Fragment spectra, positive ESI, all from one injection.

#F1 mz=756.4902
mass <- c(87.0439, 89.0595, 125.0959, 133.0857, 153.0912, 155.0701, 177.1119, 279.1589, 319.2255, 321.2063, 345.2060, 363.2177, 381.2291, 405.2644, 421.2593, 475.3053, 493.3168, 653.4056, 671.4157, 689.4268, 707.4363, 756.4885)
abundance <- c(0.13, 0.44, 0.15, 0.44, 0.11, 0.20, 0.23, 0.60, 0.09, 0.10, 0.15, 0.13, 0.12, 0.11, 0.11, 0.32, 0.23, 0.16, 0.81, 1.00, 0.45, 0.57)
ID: C40H70NO12+; most likely C40H66O12 as [M+NH4]+. No structure assigned. Estimated probability 0.98. Retention time: 3.1 min. Energy setting: 35.
Peak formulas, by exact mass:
  m/z 87.0439 C4H7O2+
  m/z 89.0595 C4H9O2+
  m/z 125.0959 C8H13O+
  m/z 153.0912 C9H13O2+
  m/z 155.0701 C8H11O3+
  m/z 177.1119 C8H17O4+
  m/z 279.1589 C16H23O4+
  m/z 319.2255 C20H31O3+
  m/z 321.2063 C19H29O4+
  m/z 345.2060 C21H29O4+
  m/z 363.2177 C21H31O5+
  m/z 381.2291 C24H31NO3+•
  m/z 405.2644 C24H37O5+
  m/z 421.2593 C24H37O6+
  m/z 475.3053 C28H43O6+
  m/z 493.3168 C28H45O7+
  m/z 653.4056 C39H57O8+
  m/z 671.4157 C39H59O9+
  m/z 689.4268 C39H61O10+
  m/z 707.4363 C39H63O11+
  m/z 756.4885 precursor

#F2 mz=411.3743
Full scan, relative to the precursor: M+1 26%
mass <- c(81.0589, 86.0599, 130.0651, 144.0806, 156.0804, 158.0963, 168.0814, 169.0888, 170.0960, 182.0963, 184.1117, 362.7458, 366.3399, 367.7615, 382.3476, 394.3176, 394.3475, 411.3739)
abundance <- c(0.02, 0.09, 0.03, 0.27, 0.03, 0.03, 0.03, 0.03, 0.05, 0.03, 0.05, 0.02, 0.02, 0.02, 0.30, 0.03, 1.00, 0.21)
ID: C28H47N2+; most likely C28H46N2 as [M+H]+. No structure assigned. Likely class: Indoles and derivatives. Estimated probability 0.94. Retention time: 3.1 min. Energy setting: 35.
Ranked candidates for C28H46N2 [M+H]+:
  1-heptadecyl-2,3,4,9-tetrahydro-1H-pyrido[3,4-b]indole, CCCCCCCCCCCCCCCCCC1NCCc2c1[nH]c1ccccc21: 45%
  CCCCCCCCCCCCCCCCC1(C)NCCc2c1[nH]c1ccccc21 (in silico): 3%
  something else: 52%
Peak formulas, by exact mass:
  m/z 144.0806 C10H10N+
  m/z 170.0960 C12H12N+
  m/z 184.1117 C13H14N+
  m/z 382.3476 C27H44N+
  m/z 394.3475 C28H44N+
  m/z 411.3739 precursor

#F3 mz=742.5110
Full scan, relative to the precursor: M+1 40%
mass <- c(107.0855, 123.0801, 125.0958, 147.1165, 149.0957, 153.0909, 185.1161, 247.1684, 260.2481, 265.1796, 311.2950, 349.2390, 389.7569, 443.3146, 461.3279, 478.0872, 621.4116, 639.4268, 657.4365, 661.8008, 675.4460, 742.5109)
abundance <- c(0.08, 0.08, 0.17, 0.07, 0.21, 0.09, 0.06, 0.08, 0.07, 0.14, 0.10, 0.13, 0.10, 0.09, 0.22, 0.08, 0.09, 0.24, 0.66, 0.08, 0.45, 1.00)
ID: Composition C40H72NO11+; not identified further. Estimated probability 0.99. Retention time: 3.2 min. Energy setting: 35.
Peak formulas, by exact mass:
  m/z 107.0855 C8H11+
  m/z 123.0801 C8H11O+
  m/z 125.0958 C8H13O+
  m/z 147.1165 C11H15+
  m/z 149.0957 C10H13O+
  m/z 153.0909 C9H13O2+
  m/z 247.1684 C16H23O2+
  m/z 265.1796 C16H25O3+
  m/z 311.2950 C20H39O2+
  m/z 349.2390 C24H31NO+•
  m/z 639.4268 C39H59O7+
  m/z 657.4365 C39H61O8+
  m/z 675.4460 C39H63O9+
  m/z 742.5109 precursor

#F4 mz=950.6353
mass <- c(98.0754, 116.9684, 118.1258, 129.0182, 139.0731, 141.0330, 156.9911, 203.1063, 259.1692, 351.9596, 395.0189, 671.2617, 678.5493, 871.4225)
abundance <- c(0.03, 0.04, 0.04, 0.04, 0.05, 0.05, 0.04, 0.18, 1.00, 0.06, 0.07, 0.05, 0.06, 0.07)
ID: Unknown. Retention time: 3.2 min. Energy setting: 35.

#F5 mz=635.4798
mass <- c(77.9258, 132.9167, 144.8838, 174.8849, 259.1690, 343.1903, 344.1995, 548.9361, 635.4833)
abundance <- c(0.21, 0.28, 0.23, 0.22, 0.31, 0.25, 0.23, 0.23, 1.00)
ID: No confident match or formula. Retention time: 3.2 min. Energy setting: 35.

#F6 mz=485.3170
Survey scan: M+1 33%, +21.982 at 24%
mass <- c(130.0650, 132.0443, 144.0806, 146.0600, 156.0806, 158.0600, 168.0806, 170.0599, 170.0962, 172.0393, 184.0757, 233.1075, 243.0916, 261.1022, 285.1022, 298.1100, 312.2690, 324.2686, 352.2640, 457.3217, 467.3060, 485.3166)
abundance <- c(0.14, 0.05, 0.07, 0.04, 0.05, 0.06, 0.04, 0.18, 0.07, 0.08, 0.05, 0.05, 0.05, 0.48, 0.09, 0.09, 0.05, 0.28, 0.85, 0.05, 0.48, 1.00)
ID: Tentative composition C32H41N2O2+. Estimated probability 0.69. Retention time: 3.3 min. Energy setting: 35.
Peak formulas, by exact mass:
  m/z 130.0650 C9H8N+
  m/z 132.0443 C8H6NO+
  m/z 144.0806 C10H10N+
  m/z 146.0600 C9H8NO+
  m/z 156.0806 C11H10N+
  m/z 158.0600 C10H8NO+
  m/z 168.0806 C12H10N+
  m/z 170.0599 C11H8NO+
  m/z 170.0962 C12H12N+
  m/z 172.0393 C10H6NO2+
  m/z 184.0757 C12H10NO+
  m/z 233.1075 C16H13N2+
  m/z 243.0916 C17H11N2+
  m/z 261.1022 C17H13N2O+
  m/z 285.1022 C19H13N2O+
  m/z 298.1100 C20H14N2O+•
  m/z 312.2690 C22H34N+
  m/z 324.2686 C23H34N+
  m/z 352.2640 C24H34NO+
  m/z 457.3217 C31H41N2O+
  m/z 467.3060 C32H39N2O+
  m/z 485.3166 precursor

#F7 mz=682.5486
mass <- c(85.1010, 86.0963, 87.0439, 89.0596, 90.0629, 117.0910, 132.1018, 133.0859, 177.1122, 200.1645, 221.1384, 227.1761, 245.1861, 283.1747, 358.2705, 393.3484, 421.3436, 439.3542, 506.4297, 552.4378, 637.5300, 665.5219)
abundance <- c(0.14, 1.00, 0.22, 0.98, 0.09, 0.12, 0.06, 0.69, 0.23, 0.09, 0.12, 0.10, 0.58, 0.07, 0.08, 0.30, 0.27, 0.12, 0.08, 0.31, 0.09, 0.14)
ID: C37H72N5O6+; most likely C37H68N4O6 as [M+NH4]+. No structure assigned. Estimated probability 0.92. Retention time: 3.4 min. Energy setting: 35.
Peak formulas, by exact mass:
  m/z 85.1010 C6H13+
  m/z 86.0963 C5H12N+
  m/z 87.0439 C4H7O2+
  m/z 117.0910 C6H13O2+
  m/z 132.1018 C6H14NO2+
  m/z 200.1645 C11H22NO2+
  m/z 227.1761 C12H23N2O2+
  m/z 245.1861 C12H25N2O3+
  m/z 358.2705 C18H36N3O4+
  m/z 393.3484 C24H45N2O2+
  m/z 421.3436 C25H45N2O3+
  m/z 439.3542 C25H47N2O4+
  m/z 506.4297 C30H56N3O3+
  m/z 552.4378 C31H58N3O5+
  m/z 665.5219 C37H69N4O6+

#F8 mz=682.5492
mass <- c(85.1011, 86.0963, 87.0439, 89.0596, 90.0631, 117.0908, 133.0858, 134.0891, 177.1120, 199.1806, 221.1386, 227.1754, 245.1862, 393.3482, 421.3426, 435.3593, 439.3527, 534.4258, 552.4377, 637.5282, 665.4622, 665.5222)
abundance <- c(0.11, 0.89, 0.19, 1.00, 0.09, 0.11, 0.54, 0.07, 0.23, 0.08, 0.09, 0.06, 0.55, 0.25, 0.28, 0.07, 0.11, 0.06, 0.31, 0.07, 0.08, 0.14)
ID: C37H72N5O6+; most likely C37H68N4O6 as [M+NH4]+. No structure assigned. Estimated probability 0.92. Retention time: 3.5 min. Energy setting: 35.
Peak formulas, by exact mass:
  m/z 85.1011 C6H13+
  m/z 86.0963 C5H12N+
  m/z 87.0439 C4H7O2+
  m/z 117.0908 C6H13O2+
  m/z 199.1806 C11H23N2O+
  m/z 227.1754 C12H23N2O2+
  m/z 245.1862 C12H25N2O3+
  m/z 393.3482 C24H45N2O2+
  m/z 421.3426 C25H45N2O3+
  m/z 435.3593 C26H47N2O3+
  m/z 439.3527 C25H47N2O4+
  m/z 534.4258 C31H56N3O4+
  m/z 552.4377 C31H58N3O5+
  m/z 637.5282 C36H69N4O5+
  m/z 665.5222 C37H69N4O6+

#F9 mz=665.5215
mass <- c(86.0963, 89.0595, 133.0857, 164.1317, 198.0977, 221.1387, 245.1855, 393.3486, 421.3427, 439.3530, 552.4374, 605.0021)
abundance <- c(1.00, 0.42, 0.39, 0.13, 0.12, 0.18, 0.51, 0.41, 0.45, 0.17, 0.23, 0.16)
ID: C37H69N4O6+; most likely C37H68N4O6 as [M+H]+. No structure assigned. Estimated probability 0.90. Retention time: 3.5 min. Energy setting: 35.
Peak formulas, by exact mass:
  m/z 86.0963 C5H12N+
  m/z 164.1317 C10H16N2+•
  m/z 198.0977 C6H16NO6+
  m/z 245.1855 C12H25N2O3+
  m/z 393.3486 C24H45N2O2+
  m/z 421.3427 C25H45N2O3+
  m/z 439.3530 C25H47N2O4+
  m/z 552.4374 C31H58N3O5+

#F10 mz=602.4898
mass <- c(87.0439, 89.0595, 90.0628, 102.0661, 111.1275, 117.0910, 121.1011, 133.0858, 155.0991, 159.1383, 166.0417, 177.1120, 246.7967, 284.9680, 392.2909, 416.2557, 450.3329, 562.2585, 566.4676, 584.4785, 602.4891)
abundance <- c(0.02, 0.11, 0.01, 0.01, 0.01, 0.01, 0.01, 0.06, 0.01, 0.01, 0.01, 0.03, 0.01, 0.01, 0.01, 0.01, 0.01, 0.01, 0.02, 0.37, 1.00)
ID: C36H64N3O4+; most likely C36H63N3O4 as [M+H]+. No structure assigned. Estimated probability 0.91. Retention time: 3.5 min. Energy setting: 35.
Peak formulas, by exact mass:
  m/z 87.0439 C4H7O2+
  m/z 566.4676 C36H60N3O2+
  m/z 584.4785 C36H62N3O3+
  m/z 602.4891 precursor

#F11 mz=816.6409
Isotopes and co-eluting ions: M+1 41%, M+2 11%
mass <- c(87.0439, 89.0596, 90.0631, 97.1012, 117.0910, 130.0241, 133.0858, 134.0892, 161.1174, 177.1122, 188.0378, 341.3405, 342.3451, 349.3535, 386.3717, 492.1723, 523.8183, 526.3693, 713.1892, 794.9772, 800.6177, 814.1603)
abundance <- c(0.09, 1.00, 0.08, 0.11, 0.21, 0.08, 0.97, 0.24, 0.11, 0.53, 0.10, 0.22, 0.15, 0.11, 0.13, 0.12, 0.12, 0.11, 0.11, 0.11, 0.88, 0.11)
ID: C42H90NO13+; most likely C42H86O13 as [M+NH4]+. No structure assigned. Likely class: Organooxygen compounds. Estimated probability 0.96. Retention time: 3.6 min. Energy setting: 35.
Ranked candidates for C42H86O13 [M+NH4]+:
  CCCCCCCCCCCCCCCCCCOCCOCCOCCOCCOCCOCCOCCOCCOCCOCCOCCOCCO: 50%
  CCCCCCCCC(CCCCCCCC)COCCOCCOCCOCCOCCOCCOCCOCCOCCOCCOCCOCCO: 3%
  something else: 47%
Peak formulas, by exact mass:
  m/z 87.0439 C4H7O2+
  m/z 89.0596 C4H9O2+
  m/z 97.1012 C7H13+
  m/z 117.0910 C6H13O2+
  m/z 161.1174 C8H17O3+
  m/z 177.1122 C8H17O4+
  m/z 341.3405 C22H45O2+

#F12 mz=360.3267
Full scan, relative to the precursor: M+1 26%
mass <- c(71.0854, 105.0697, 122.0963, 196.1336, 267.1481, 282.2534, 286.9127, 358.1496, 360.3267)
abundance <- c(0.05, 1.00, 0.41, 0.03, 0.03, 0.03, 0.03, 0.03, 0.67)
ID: C24H42NO+; most likely C24H41NO as [M+H]+. No structure assigned. Likely class: Fatty Acyls. Estimated probability 0.99. Retention time: 3.7 min. Energy setting: 35.
Ranked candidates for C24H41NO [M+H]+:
  C16 0 N-Acyl 2-phenylethylamine, CCCCCCCCCCCCCCCC(=O)NCCc1ccccc1: 30%
  something else: 70%
Peak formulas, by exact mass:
  m/z 71.0854 C5H11+
  m/z 105.0697 C8H9+
  m/z 122.0963 C8H12N+
  m/z 360.3267 precursor

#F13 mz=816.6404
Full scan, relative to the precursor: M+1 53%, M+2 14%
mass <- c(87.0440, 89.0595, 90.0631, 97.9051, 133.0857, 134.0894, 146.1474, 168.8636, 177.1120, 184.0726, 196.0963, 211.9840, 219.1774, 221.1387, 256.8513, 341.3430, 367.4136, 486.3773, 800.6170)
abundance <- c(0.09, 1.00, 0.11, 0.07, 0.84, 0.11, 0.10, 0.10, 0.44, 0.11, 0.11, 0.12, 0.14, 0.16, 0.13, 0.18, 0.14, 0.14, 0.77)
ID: C42H90NO13+; most likely C42H86O13 as [M+NH4]+. No structure assigned. Likely class: Organooxygen compounds. Estimated probability 0.95. Retention time: 3.7 min. Energy setting: 35.
Ranked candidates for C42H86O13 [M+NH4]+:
  CCCCCCCCCCCCCCCCCCOCCOCCOCCOCCOCCOCCOCCOCCOCCOCCOCCOCCO: 50%
  CCCCCCCCC(CCCCCCCC)COCCOCCOCCOCCOCCOCCOCCOCCOCCOCCOCCOCCO: 3%
  something else: 47%
Peak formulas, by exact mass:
  m/z 87.0440 C4H7O2+
  m/z 89.0595 C4H9O2+
  m/z 177.1120 C8H17O4+
  m/z 184.0726 C9H12O4+•
  m/z 196.0963 C10H14NO3+
  m/z 221.1387 C10H21O5+

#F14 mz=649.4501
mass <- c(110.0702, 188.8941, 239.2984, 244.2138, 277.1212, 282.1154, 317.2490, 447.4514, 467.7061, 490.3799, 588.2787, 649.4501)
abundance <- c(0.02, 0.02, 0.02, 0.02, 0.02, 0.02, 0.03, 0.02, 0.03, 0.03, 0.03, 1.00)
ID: Unknown. Retention time: 4.0 min. Energy setting: 35.

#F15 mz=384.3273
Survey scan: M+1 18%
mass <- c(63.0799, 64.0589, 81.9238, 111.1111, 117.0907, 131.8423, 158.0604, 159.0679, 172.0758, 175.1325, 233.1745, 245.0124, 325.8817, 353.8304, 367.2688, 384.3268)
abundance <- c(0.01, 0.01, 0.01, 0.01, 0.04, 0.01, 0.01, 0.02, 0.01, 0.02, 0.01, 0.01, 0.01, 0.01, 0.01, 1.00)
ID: Not annotated. Retention time: 4.1 min. Energy setting: 35.

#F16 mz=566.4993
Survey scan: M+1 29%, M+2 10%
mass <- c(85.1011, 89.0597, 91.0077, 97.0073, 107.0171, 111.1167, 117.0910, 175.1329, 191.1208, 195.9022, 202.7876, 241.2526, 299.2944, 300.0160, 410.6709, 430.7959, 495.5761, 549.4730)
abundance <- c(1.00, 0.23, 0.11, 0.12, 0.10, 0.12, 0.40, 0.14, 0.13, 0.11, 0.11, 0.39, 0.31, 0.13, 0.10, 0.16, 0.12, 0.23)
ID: C31H68NO7+; most likely C31H64O7 as [M+NH4]+. No structure assigned. Likely class: Organooxygen compounds. Estimated probability 0.90. Retention time: 4.1 min. Energy setting: 35.
Ranked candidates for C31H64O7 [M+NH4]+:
  CCCCCCCCCCCCCOCC(C)OCC(C)OCC(C)OCC(C)OCC(C)OCC(C)O (in silico): 18%
  something else: 82%
Peak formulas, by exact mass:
  m/z 85.1011 C6H13+
  m/z 111.1167 C8H15+
  m/z 117.0910 C6H13O2+
  m/z 175.1329 C9H19O3+
  m/z 241.2526 C16H33O+
  m/z 299.2944 C19H39O2+
  m/z 549.4730 C31H65O7+

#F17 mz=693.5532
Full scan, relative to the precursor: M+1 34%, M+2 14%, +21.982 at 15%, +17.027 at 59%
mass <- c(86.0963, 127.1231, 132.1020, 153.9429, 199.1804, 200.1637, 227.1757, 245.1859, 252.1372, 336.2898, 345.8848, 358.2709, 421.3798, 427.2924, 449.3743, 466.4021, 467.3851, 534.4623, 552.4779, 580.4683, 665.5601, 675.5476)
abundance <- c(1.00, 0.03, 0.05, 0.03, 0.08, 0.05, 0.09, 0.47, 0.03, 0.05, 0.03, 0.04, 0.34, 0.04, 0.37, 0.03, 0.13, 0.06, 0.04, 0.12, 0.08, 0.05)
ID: C39H73N4O6+; most likely C39H72N4O6 as [M+H]+. No structure assigned. Likely class: Peptidomimetics. Estimated probability 0.92. Retention time: 4.2 min. Energy setting: 35.
Peak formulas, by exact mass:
  m/z 86.0963 C5H12N+
  m/z 132.1020 C6H14NO2+
  m/z 199.1804 C11H23N2O+
  m/z 200.1637 C11H22NO2+
  m/z 227.1757 C12H23N2O2+
  m/z 245.1859 C12H25N2O3+
  m/z 336.2898 C21H38NO2+
  m/z 421.3798 C26H49N2O2+
  m/z 449.3743 C27H49N2O3+
  m/z 467.3851 C27H51N2O4+
  m/z 534.4623 C32H60N3O3+
  m/z 552.4779 C37H62NO2+
  m/z 580.4683 C33H62N3O5+

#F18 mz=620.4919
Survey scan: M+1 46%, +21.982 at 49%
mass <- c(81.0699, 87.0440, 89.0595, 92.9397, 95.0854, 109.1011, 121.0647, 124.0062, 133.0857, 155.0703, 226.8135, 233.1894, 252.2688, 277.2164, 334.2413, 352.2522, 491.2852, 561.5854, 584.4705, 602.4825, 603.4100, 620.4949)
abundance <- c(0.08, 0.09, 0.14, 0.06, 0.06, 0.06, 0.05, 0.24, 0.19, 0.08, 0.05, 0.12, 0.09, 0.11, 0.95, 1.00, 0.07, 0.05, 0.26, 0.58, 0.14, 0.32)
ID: C34H70NO6S+; most likely C34H69NO6S as [M+H]+. No structure assigned. Likely class: Fatty Acyls. Estimated probability 0.96. Retention time: 4.3 min. Energy setting: 35.
Ranked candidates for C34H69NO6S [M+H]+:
  Sulfobacin A, CC(C)CCCCCCCCCCCC(O)CC(=O)NC(CS(=O)(=O)O)C(O)CCCCCCCCCCCC(C)C: 30%
  CCCCCCCCCCCCCCCC(O)C(=O)NC(CS(=O)(=O)O)C(O)CCCCCCCCCCCCCC: 16%
  something else: 54%
Peak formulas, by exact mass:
  m/z 81.0699 C6H9+
  m/z 87.0440 C4H7O2+
  m/z 95.0854 C7H11+
  m/z 109.1011 C8H13+
  m/z 121.0647 C8H9O+
  m/z 124.0062 C2H6NO3S+
  m/z 155.0703 C8H11O3+
  m/z 233.1894 C16H25O+
  m/z 252.2688 C17H34N+
  m/z 277.2164 C18H29O2+
  m/z 334.2413 C17H36NO3S+
  m/z 352.2522 C17H38NO4S+
  m/z 584.4705 C34H66NO4S+
  m/z 602.4825 C34H68NO5S+
  m/z 620.4949 precursor

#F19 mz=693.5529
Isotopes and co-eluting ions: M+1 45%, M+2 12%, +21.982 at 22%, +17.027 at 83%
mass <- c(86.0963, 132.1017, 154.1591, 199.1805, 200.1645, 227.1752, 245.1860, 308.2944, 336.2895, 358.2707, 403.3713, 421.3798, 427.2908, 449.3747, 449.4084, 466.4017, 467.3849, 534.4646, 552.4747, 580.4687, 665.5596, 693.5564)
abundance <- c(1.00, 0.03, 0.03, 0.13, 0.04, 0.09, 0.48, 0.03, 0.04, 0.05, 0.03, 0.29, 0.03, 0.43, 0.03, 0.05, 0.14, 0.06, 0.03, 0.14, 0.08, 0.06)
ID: C39H73N4O6+; most likely C39H72N4O6 as [M+H]+. No structure assigned. Likely class: Peptidomimetics. Estimated probability 0.93. Retention time: 4.3 min. Energy setting: 35.
Peak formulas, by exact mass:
  m/z 86.0963 C5H12N+
  m/z 199.1805 C11H23N2O+
  m/z 227.1752 C12H23N2O2+
  m/z 245.1860 C12H25N2O3+
  m/z 336.2895 C21H38NO2+
  m/z 358.2707 C18H36N3O4+
  m/z 421.3798 C26H49N2O2+
  m/z 449.3747 C27H49N2O3+
  m/z 467.3849 C27H51N2O4+
  m/z 580.4687 C33H62N3O5+
  m/z 665.5596 C38H73N4O5+
  m/z 693.5564 precursor

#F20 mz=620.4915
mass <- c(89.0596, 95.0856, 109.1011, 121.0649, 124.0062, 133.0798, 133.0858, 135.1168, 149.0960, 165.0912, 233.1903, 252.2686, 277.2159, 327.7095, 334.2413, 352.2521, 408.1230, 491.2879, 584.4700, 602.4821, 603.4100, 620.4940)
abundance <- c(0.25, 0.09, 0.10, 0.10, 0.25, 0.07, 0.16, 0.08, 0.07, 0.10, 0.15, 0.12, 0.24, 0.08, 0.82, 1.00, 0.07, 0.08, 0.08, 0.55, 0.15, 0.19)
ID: C34H70NO6S+; most likely C34H69NO6S as [M+H]+. No structure assigned. Likely class: Fatty Acyls. Estimated probability 0.96. Retention time: 4.4 min. Energy setting: 35.
Ranked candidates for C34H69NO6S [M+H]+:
  Sulfobacin A, CC(C)CCCCCCCCCCCC(O)CC(=O)NC(CS(=O)(=O)O)C(O)CCCCCCCCCCCC(C)C: 30%
  CCCCCCCCCCCCCCCC(O)C(=O)NC(CS(=O)(=O)O)C(O)CCCCCCCCCCCCCC: 16%
  something else: 54%
Peak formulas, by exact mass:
  m/z 95.0856 C7H11+
  m/z 109.1011 C8H13+
  m/z 121.0649 C8H9O+
  m/z 124.0062 C2H6NO3S+
  m/z 135.1168 C10H15+
  m/z 149.0960 C10H13O+
  m/z 165.0912 C10H13O2+
  m/z 233.1903 C16H25O+
  m/z 252.2686 C17H34N+
  m/z 277.2159 C18H29O2+
  m/z 334.2413 C17H36NO3S+
  m/z 352.2521 C17H38NO4S+
  m/z 584.4700 C34H66NO4S+
  m/z 602.4821 C34H68NO5S+
  m/z 620.4940 precursor

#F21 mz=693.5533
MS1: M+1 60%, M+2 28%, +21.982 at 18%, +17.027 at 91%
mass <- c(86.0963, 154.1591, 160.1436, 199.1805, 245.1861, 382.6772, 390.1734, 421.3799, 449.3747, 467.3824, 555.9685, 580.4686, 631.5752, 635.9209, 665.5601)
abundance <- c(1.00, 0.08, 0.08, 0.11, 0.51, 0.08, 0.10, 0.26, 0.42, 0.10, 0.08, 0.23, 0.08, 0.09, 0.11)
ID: C39H73N4O6+; most likely C39H72N4O6 as [M+H]+. No structure assigned. Likely class: Peptidomimetics. Estimated probability 0.90. Retention time: 4.4 min. Energy setting: 35.
Peak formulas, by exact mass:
  m/z 86.0963 C5H12N+
  m/z 154.1591 C10H20N+
  m/z 160.1436 C7H18N3O+
  m/z 199.1805 C11H23N2O+
  m/z 245.1861 C12H25N2O3+
  m/z 421.3799 C26H49N2O2+
  m/z 449.3747 C27H49N2O3+
  m/z 467.3824 C27H51N2O4+
  m/z 580.4686 C33H62N3O5+

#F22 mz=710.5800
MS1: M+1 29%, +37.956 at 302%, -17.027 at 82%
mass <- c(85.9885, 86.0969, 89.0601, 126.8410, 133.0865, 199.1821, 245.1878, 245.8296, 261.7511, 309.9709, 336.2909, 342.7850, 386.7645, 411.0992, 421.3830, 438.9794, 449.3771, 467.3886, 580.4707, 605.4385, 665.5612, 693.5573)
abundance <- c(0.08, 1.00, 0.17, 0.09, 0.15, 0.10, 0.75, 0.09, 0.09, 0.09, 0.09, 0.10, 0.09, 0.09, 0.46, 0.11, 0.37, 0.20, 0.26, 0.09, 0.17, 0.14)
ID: Composition C39H76N5O6+; not identified further. This ion alone may not settle the call. Estimated probability 0.91. Retention time: 4.4 min. Energy setting: 35.
Peak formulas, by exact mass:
  m/z 86.0969 C5H12N+
  m/z 245.1878 C15H23N3+•

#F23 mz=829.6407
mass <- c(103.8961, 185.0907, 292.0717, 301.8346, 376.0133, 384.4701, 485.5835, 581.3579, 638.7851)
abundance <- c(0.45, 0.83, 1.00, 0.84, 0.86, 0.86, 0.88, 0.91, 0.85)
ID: No annotation. Retention time: 4.6 min. Energy setting: 35.

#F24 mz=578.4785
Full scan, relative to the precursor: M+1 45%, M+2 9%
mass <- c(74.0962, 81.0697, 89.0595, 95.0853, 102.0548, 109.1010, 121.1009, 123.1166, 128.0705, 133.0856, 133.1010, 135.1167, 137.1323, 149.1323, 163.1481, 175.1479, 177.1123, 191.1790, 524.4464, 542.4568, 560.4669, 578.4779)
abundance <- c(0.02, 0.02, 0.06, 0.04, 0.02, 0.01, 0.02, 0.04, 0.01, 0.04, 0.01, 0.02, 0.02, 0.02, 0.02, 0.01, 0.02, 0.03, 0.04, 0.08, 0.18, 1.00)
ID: C35H64NO5+; most likely C35H63NO5 as [M+H]+. No structure assigned. Estimated probability 0.97. Retention time: 4.6 min. Energy setting: 35.
Ranked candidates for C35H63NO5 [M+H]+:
  35-Amino-30,31,32,33,34-bacteriohopanepentol, CC(C(O)C(O)C(O)C(O)C(O)CN)C1CCC2(C)C1CCC1(C)C2CCC2C3(C)CCCC(C)(C)C3CCC21C: 7%
  CC1(C)CCCC2(C)C1CCC1(C)C2CCC2C3(C)CCC(C(CO)CC(O)C(O)C(O)C(O)CN)C3CCC21C: 3%
  something else: 90%
Peak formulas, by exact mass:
  m/z 74.0962 C4H12N+
  m/z 81.0697 C6H9+
  m/z 95.0853 C7H11+
  m/z 102.0548 C4H8NO2+
  m/z 109.1010 C8H13+
  m/z 121.1009 C9H13+
  m/z 123.1166 C9H15+
  m/z 128.0705 C6H10NO2+
  m/z 135.1167 C10H15+
  m/z 137.1323 C10H17+
  m/z 149.1323 C11H17+
  m/z 163.1481 C12H19+
  m/z 175.1479 C13H19+
  m/z 191.1790 C14H23+
  m/z 524.4464 C35H58NO2+
  m/z 542.4568 C35H60NO3+
  m/z 560.4669 C35H62NO4+
  m/z 578.4779 precursor

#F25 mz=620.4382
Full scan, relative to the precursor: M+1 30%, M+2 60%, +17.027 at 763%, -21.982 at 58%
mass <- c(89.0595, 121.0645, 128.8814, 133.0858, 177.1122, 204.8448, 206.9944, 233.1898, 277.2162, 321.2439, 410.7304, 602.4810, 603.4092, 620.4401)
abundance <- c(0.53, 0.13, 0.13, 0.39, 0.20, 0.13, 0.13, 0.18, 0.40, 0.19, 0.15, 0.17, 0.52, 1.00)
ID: Composition C32H62NO10+; not identified further. Estimated probability 0.97. Retention time: 4.6 min. Energy setting: 35.
Peak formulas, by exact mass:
  m/z 89.0595 C4H9O2+
  m/z 121.0645 C8H9O+
  m/z 177.1122 C8H17O4+
  m/z 233.1898 C16H25O+
  m/z 277.2162 C18H29O2+
  m/z 321.2439 C23H31N+•
  m/z 603.4092 C32H59O10+
  m/z 620.4401 precursor

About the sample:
Organism or sample type: Homo sapiens
MS platform: Obitrap ID-X Tribrid
Sample metadata: decomposition stage: Skeletonised; time: 834 days post-mortem; method: reversed-phase C18, positive ESI, lipidomics; material: tibial bone; clinical group: deceased body donor
Study: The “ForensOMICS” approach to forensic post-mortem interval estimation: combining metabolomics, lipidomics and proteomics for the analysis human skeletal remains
